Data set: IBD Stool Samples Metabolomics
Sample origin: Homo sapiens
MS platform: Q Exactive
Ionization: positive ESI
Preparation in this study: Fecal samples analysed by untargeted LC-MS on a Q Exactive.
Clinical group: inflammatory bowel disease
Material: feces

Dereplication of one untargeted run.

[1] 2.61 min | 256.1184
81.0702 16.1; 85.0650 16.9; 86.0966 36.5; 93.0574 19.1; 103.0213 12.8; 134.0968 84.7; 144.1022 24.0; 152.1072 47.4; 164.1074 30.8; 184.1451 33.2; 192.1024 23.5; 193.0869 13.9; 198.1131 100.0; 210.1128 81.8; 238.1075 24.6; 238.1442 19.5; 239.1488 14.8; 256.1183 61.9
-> Composition C12H18NO5+; not identified further. Likely class: Carboxylic acids and derivatives. Confidence 0.92.
Annotated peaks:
- 81.0702 C6H9+
- 85.0650 C5H9O+
- 86.0966 C5H12N+
- 93.0574 C6H7N+•
- 134.0968 C9H12N+
- 144.1022 C7H14NO2+
- 152.1072 C9H14NO+
- 164.1074 C10H14NO+ (loss of C2H4O4)
- 192.1024 C11H14NO2+ (loss of CH2O2 + H2O)
- 193.0869 C11H13O3+ (loss of CH5NO2)
- 198.1131 C10H16NO3+ (loss of C2H2O2)
- 210.1128 C11H16NO3+ (loss of CH2O2)
- 238.1075 C12H16NO4+ (loss of H2O)
- 256.1183 C12H18NO5+ (precursor)

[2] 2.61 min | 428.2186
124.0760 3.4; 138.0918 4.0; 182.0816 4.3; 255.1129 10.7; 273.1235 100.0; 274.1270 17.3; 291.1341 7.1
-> Composition C23H30N3O5+; not identified further. Confidence 0.97.
Annotated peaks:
- 182.0816 C9H12NO3+
- 255.1129 C15H15N2O2+
- 273.1235 C15H17N2O3+
- 291.1341 C15H19N2O4+

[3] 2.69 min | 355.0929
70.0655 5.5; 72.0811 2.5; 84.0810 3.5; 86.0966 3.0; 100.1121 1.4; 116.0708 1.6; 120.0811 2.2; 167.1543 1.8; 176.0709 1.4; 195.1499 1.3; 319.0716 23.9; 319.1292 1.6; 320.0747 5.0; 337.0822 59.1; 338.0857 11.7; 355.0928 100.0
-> Level 4: C18H14N2O6 | [M+H]+.
Annotated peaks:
- 70.0655 C4H8N+
- 319.0716 C18H11N2O4+ (loss of 2 H2O)
- 337.0822 C18H13N2O5+ (loss of H2O)
- 355.0928 C18H15N2O6+ (precursor)
